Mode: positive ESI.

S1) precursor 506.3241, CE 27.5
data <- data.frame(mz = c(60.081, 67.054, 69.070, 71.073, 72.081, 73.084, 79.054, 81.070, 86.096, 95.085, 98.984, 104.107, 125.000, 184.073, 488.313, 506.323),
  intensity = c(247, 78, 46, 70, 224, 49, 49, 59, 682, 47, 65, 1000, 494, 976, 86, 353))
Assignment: lysophosphatidylcholine; LPC 17:2; C25H48NO7P; [M+H]+.
Assigned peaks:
- 60.081 = C3H10N+
- 67.054 = C5H7+
- 69.070 = C5H9+
- 72.081 = C4H10N+
- 79.054 = C6H7+
- 81.070 = C6H9+
- 86.096 = C5H12N+
- 95.085 = C7H11+
- 98.984 = H4O4P+
- 104.107 = C5H14NO+
- 125.000 = C2H6O4P+
- 184.073 = C5H15NO4P+
- 488.313 = C25H47NO6P+ (H2O lost)
- 506.323 = C25H49NO7P+ (precursor)

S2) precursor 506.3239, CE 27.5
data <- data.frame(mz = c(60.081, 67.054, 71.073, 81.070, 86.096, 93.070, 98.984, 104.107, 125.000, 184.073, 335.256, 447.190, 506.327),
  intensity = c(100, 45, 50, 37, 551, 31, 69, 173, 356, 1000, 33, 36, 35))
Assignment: Lipid: LPC 17:2 (C25H48NO7P, [M+H]+). The chain is known only by its carbons and double bonds.
Assigned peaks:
- 60.081 = C3H10N+
- 67.054 = C5H7+
- 86.096 = C5H12N+
- 98.984 = H4O4P+
- 104.107 = C5H14NO+
- 125.000 = C2H6O4P+
- 184.073 = C5H15NO4P+
- 506.327 = C25H49NO7P+ (precursor)

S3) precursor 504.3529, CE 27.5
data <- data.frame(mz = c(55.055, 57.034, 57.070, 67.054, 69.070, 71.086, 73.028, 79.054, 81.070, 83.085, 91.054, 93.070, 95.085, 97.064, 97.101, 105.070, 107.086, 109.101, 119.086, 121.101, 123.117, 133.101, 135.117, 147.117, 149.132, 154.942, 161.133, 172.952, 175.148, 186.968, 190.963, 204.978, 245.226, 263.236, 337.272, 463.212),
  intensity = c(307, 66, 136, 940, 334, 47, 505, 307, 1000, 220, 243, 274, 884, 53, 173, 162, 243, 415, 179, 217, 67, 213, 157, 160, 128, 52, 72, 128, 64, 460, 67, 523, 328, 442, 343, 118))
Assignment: Likely formula C26H46O8 ([M+NH4]+, ion C26H50NO8+). (p = 0.97).
Candidates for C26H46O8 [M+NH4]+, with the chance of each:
- CCCCCC=CCC=CCCCCCCCC(=O)OCC(O)COC1OCC(O)C(O)C1O (in silico) (0.07)
- CCCCCC=CCC=CCCCCCCCC(=O)OC(C1OCCO1)C(O)C(O)C(O)CO (0.04)
- CCCCCC=CCC=CCCCCCCCC(=O)OCC(CO)OC1OCC(O)C(O)C1O (in silico) (0.03)
- none of these (0.86)
Assigned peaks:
- 55.055 = C4H7+
- 57.034 = C3H5O+
- 57.070 = C4H9+
- 67.054 = C5H7+
- 69.070 = C5H9+
- 71.086 = C5H11+
- 73.028 = C3H5O2+
- 79.054 = C6H7+
- 81.070 = C6H9+
- 83.085 = C6H11+
- 91.054 = C7H7+
- 93.070 = C7H9+
- 95.085 = C7H11+
- 97.064 = C6H9O+
- 97.101 = C7H13+
- 105.070 = C8H9+
- 107.086 = C8H11+
- 109.101 = C8H13+
- 119.086 = C9H11+
- 121.101 = C9H13+
- 123.117 = C9H15+
- 133.101 = C10H13+
- 135.117 = C10H15+
- 147.117 = C11H15+
- 149.132 = C11H17+
- 161.133 = C12H17+
- 175.148 = C13H19+
- 245.226 = C18H29+
- 263.236 = C18H31O+

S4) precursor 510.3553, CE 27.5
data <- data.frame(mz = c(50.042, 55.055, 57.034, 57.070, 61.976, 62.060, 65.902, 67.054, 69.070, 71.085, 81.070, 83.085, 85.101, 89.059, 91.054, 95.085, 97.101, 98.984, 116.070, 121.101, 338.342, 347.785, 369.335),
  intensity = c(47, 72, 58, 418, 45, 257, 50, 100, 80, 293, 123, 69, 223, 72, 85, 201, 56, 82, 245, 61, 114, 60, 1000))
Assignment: [M+H]+ of LPE 20:0, C25H52NO7P (rule-based lipid annotation). The spectrum gives chain length, not branching or attachment site.
Assigned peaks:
- 55.055 = C4H7+
- 57.034 = C3H5O+
- 57.070 = C4H9+
- 62.060 = C2H8NO+
- 67.054 = C5H7+
- 69.070 = C5H9+
- 71.085 = C5H11+
- 81.070 = C6H9+
- 83.085 = C6H11+
- 85.101 = C6H13+
- 91.054 = C7H7+
- 95.085 = C7H11+
- 97.101 = C7H13+
- 98.984 = H4O4P+
- 116.070 = C5H10NO2+
- 121.101 = C9H13+
- 338.342 = C22H44NO+ (C3H9O6P lost)
- 369.335 = C23H45O3+ (C2H8NO4P lost)

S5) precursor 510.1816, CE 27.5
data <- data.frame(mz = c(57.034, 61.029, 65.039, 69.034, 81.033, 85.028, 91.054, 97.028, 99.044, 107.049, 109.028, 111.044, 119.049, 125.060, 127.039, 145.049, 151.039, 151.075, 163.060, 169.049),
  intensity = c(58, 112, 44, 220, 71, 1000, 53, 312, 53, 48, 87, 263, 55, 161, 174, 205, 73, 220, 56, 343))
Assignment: Likely formula C20H28O14 ([M+NH4]+, ion C20H32NO14+). (p = 0.99).
Assigned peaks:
- 57.034 = C3H5O+
- 61.029 = C2H5O2+
- 65.039 = C5H5+
- 69.034 = C4H5O+
- 81.033 = C5H5O+
- 85.028 = C4H5O2+
- 91.054 = C7H7+
- 97.028 = C5H5O2+
- 99.044 = C5H7O2+
- 107.049 = C7H7O+
- 109.028 = C6H5O2+
- 111.044 = C6H7O2+
- 119.049 = C8H7O+
- 125.060 = C7H9O2+
- 127.039 = C6H7O3+
- 145.049 = C6H9O4+
- 151.039 = C8H7O3+
- 151.075 = C9H11O2+
- 163.060 = C6H11O5+
- 169.049 = C8H9O4+

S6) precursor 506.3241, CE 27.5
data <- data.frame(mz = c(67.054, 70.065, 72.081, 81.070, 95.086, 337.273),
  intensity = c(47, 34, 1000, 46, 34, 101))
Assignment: Likely formula C25H48NO7P ([M+H]+, ion C25H49NO7P+). (p = 0.99).
Candidates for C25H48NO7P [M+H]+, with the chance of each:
- CCCCCC=CCC=CCCCCCCCC(=O)OC(CO)COP(=O)(O)OCCN(C)C (0.23)
- CCCCCC=CCC=CCCCCCCCC(=O)OCC(O)COP(=O)(O)OCCN(C)C (in silico) (0.16)
- none of these (0.61)
Assigned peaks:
- 67.054 = C5H7+
- 72.081 = C4H10N+
- 81.070 = C6H9+
- 337.273 = C21H37O3+ (C4H12NO4P lost)

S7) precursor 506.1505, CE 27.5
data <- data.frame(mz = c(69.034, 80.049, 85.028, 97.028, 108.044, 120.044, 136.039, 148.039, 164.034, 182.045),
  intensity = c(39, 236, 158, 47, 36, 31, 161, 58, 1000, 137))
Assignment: Composition C20H28NO14+; not identified further. Class: Benzoxazines. (p = 0.99).
Assigned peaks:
- 80.049 = C5H6N+
- 85.028 = C4H5O2+
- 97.028 = C5H5O2+
- 136.039 = C7H6NO2+
- 148.039 = C8H6NO2+
- 164.034 = C8H6NO3+
- 182.045 = C8H8NO4+

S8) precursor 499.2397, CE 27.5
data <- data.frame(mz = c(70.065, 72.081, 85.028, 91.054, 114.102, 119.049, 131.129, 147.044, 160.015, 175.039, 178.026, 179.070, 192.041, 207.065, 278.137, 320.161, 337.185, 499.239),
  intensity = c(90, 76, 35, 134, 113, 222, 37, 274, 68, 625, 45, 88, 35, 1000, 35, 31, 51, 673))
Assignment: Likely formula C22H34N4O9 ([M+H]+, ion C22H35N4O9+). (p = 0.95).
Assigned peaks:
- 70.065 = C4H8N+
- 72.081 = C4H10N+
- 91.054 = C7H7+
- 114.102 = C5H12N3+
- 119.049 = C8H7O+
- 147.044 = C9H7O2+
- 175.039 = C10H7O3+
- 179.070 = C10H11O3+
- 207.065 = C11H11O4+
- 337.185 = C15H29O8+ (C7H6N4O lost)
- 499.239 = C22H35N4O9+ (precursor)

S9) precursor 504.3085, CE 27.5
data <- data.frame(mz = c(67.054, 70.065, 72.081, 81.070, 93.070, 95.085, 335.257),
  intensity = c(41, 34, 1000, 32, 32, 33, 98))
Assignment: Best ion formula, uncertain: C25H47NO7P+. (p = 0.51).
Assigned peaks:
- 67.054 = C5H7+
- 72.081 = C4H10N+
- 335.257 = C21H35O3+ (C4H12NO4P lost)

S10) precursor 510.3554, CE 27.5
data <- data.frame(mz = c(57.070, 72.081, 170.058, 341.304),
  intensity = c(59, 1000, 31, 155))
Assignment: Likely formula C25H52NO7P ([M+H]+, ion C25H53NO7P+). (p = 0.97).
Candidates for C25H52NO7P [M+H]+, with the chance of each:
- CCCCCCCCCCCCCCCCCC(=O)OCC(O)COP(=O)(O)OCCN(C)C (0.46)
- CCCCCCCCCCCCCCCCCC(=O)OC(CO)COP(=O)(O)OCCN(C)C (0.03)
- none of these (0.51)
Assigned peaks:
- 57.070 = C4H9+
- 72.081 = C4H10N+
- 341.304 = C21H41O3+ (C4H12NO4P lost)

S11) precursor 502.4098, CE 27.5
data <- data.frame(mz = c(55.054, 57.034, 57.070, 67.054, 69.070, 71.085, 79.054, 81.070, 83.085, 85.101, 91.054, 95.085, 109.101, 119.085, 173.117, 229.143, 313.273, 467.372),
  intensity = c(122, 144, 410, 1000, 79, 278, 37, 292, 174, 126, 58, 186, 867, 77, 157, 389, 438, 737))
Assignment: Composition C28H56NO6+; not identified further. (p = 1.00).
Assigned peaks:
- 55.054 = C4H7+
- 57.034 = C3H5O+
- 57.070 = C4H9+
- 67.054 = C5H7+
- 69.070 = C5H9+
- 71.085 = C5H11+
- 81.070 = C6H9+
- 83.085 = C6H11+
- 85.101 = C6H13+
- 91.054 = C7H7+
- 95.085 = C7H11+
- 109.101 = C8H13+
- 119.085 = C9H11+
- 173.117 = C9H17O3+
- 229.143 = C12H21O4+
- 313.273 = C19H37O3+ (C9H19NO3 lost)
- 467.372 = C28H51O5+ (H2O + NH3 lost)

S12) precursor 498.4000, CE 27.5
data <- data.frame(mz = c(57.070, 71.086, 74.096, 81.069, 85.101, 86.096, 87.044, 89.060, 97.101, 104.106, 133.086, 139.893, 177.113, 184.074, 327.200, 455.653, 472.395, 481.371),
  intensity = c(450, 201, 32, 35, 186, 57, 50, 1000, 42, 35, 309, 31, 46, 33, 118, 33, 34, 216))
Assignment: Likely formula C25H52O8 ([M+NH4]+, ion C25H56NO8+). Class: Organooxygen compounds. (p = 0.96).
Candidates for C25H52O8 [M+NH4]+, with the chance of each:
- CCCCCCCCCCCOCCOCCOCCOCCOCCOCCOCCO (0.47)
- none of these (0.53)
Assigned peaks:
- 57.070 = C4H9+
- 71.086 = C5H11+
- 85.101 = C6H13+
- 87.044 = C4H7O2+
- 89.060 = C4H9O2+
- 97.101 = C7H13+
- 133.086 = C6H13O3+
- 177.113 = C8H17O4+
- 327.200 = C14H31O8+ (C11H25N lost)
- 481.371 = C25H53O8+ (NH3 lost)

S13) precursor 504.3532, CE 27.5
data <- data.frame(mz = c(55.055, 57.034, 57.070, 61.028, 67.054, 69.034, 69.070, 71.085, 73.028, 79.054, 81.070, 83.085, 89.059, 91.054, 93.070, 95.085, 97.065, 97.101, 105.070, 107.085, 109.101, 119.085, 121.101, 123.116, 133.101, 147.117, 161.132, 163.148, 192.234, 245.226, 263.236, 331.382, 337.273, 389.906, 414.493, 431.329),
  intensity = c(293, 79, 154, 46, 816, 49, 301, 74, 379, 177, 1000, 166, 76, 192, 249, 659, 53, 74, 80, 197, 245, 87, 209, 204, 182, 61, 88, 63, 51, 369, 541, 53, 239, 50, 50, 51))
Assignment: Likely formula C26H46O8 ([M+NH4]+, ion C26H50NO8+). (p = 0.99).
Candidates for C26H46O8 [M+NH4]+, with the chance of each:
- CCCCCC=CCC=CCCCCCCCC(=O)OCC(O)COC1OCC(O)C(O)C1O (in silico) (0.07)
- CCCCCC=CCC=CCCCCCCCC(=O)OC(C1OCCO1)C(O)C(O)C(O)CO (0.04)
- CCCCCC=CCC=CCCCCCCCC(=O)OCC(CO)OC1OCC(O)C(O)C1O (in silico) (0.03)
- none of these (0.86)
Assigned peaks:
- 55.055 = C4H7+
- 57.034 = C3H5O+
- 57.070 = C4H9+
- 61.028 = C2H5O2+
- 67.054 = C5H7+
- 69.034 = C4H5O+
- 69.070 = C5H9+
- 71.085 = C5H11+
- 73.028 = C3H5O2+
- 79.054 = C6H7+
- 81.070 = C6H9+
- 83.085 = C6H11+
- 89.059 = C4H9O2+
- 91.054 = C7H7+
- 93.070 = C7H9+
- 95.085 = C7H11+
- 97.065 = C6H9O+
- 97.101 = C7H13+
- 105.070 = C8H9+
- 107.085 = C8H11+
- 109.101 = C8H13+
- 119.085 = C9H11+
- 121.101 = C9H13+
- 123.116 = C9H15+
- 133.101 = C10H13+
- 147.117 = C11H15+
- 161.132 = C12H17+
- 163.148 = C12H19+
- 245.226 = C18H29+
- 263.236 = C18H31O+
- 337.273 = C21H37O3+ (C5H13NO5 lost)

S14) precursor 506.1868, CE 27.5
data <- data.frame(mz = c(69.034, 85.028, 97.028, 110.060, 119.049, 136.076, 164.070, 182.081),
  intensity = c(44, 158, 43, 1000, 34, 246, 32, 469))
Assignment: Composition C21H32NO13+; not identified further. (p = 0.99).
Assigned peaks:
- 69.034 = C4H5O+
- 85.028 = C4H5O2+
- 97.028 = C5H5O2+
- 110.060 = C6H8NO+
- 136.076 = C8H10NO+
- 182.081 = C9H12NO3+

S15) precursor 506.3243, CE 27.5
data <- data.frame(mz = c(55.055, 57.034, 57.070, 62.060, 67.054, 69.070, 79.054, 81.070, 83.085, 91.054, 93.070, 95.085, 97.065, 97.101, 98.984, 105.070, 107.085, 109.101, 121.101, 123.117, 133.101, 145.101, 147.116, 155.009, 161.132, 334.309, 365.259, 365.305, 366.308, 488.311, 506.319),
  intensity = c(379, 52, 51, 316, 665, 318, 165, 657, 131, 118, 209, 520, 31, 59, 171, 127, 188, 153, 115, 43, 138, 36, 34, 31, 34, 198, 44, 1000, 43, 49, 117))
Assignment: [M+H]+ of LPE 20:2, C25H48NO7P (rule-based lipid annotation). Double-bond position and branching are not determined.
Assigned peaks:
- 55.055 = C4H7+
- 57.034 = C3H5O+
- 57.070 = C4H9+
- 62.060 = C2H8NO+
- 67.054 = C5H7+
- 69.070 = C5H9+
- 79.054 = C6H7+
- 81.070 = C6H9+
- 83.085 = C6H11+
- 91.054 = C7H7+
- 93.070 = C7H9+
- 95.085 = C7H11+
- 97.101 = C7H13+
- 98.984 = H4O4P+
- 105.070 = C8H9+
- 107.085 = C8H11+
- 109.101 = C8H13+
- 121.101 = C9H13+
- 123.117 = C9H15+
- 133.101 = C10H13+
- 334.309 = C22H40NO+ (C3H9O6P lost)
- 365.305 = C23H41O3+ (C2H8NO4P lost)
- 506.319 = C25H49NO7P+ (precursor)

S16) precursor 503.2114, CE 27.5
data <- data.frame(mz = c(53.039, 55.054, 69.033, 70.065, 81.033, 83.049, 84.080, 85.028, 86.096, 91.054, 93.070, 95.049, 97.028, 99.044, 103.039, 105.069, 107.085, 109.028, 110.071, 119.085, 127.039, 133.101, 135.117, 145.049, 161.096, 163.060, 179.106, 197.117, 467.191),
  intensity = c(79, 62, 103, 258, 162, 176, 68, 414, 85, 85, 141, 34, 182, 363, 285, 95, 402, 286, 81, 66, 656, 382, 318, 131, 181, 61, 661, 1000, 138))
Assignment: Best formula C23H34O12 as [M+H]+; not identified further.
Assigned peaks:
- 53.039 = C4H5+
- 55.054 = C4H7+
- 69.033 = C4H5O+
- 81.033 = C5H5O+
- 83.049 = C5H7O+
- 85.028 = C4H5O2+
- 91.054 = C7H7+
- 93.070 = C7H9+
- 97.028 = C5H5O2+
- 99.044 = C5H7O2+
- 103.039 = C4H7O3+
- 105.069 = C8H9+
- 107.085 = C8H11+
- 109.028 = C6H5O2+
- 119.085 = C9H11+
- 127.039 = C6H7O3+
- 133.101 = C10H13+
- 135.117 = C10H15+
- 145.049 = C6H9O4+
- 161.096 = C11H13O+
- 163.060 = C6H11O5+
- 179.106 = C11H15O2+
- 197.117 = C11H17O3+
- 467.191 = C23H31O10+ (2 H2O lost)

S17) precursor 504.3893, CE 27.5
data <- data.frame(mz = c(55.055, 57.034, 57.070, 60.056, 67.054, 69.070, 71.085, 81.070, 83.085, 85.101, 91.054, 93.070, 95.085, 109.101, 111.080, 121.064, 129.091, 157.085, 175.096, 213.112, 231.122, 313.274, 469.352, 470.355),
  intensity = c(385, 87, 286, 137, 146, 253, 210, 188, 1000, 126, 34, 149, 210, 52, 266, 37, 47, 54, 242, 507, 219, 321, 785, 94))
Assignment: Likely formula C27H50O7 ([M+NH4]+, ion C27H54NO7+). Class: Glycerolipids. (p = 0.98).
Assigned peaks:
- 55.055 = C4H7+
- 57.034 = C3H5O+
- 57.070 = C4H9+
- 67.054 = C5H7+
- 69.070 = C5H9+
- 71.085 = C5H11+
- 81.070 = C6H9+
- 83.085 = C6H11+
- 85.101 = C6H13+
- 93.070 = C7H9+
- 95.085 = C7H11+
- 109.101 = C8H13+
- 111.080 = C7H11O+
- 129.091 = C7H13O2+
- 157.085 = C8H13O3+
- 175.096 = C8H15O4+
- 213.112 = C11H17O4+
- 231.122 = C11H19O5+
- 313.274 = C19H37O3+ (C8H17NO4 lost)
- 469.352 = C27H49O6+ (H2O + NH3 lost)

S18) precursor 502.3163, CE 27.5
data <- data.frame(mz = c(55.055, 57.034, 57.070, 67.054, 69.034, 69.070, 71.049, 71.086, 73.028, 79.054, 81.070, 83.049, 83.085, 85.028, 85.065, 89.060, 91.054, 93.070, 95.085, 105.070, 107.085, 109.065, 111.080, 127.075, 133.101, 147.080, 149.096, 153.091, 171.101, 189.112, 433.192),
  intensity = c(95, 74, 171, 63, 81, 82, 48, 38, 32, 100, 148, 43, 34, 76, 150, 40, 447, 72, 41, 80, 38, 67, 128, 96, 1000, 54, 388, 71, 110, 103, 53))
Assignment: Composition C29H44NO6+; not identified further. Class: Benzene and substituted derivatives. (p = 1.00).
Assigned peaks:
- 55.055 = C4H7+
- 57.034 = C3H5O+
- 57.070 = C4H9+
- 67.054 = C5H7+
- 69.034 = C4H5O+
- 69.070 = C5H9+
- 71.049 = C4H7O+
- 79.054 = C6H7+
- 81.070 = C6H9+
- 83.049 = C5H7O+
- 85.028 = C4H5O2+
- 85.065 = C5H9O+
- 91.054 = C7H7+
- 93.070 = C7H9+
- 95.085 = C7H11+
- 105.070 = C8H9+
- 109.065 = C7H9O+
- 111.080 = C7H11O+
- 127.075 = C7H11O2+
- 133.101 = C10H13+
- 147.080 = C10H11O+
- 149.096 = C10H13O+
- 153.091 = C9H13O2+
- 171.101 = C9H15O3+
- 189.112 = C9H17O4+

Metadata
Species named by the depositors: Triticum aestivum
Mass spectrometer: Q Exactive
Title: Reference metabolome of Triticum aestivum, several tissues, redundant spectra removed
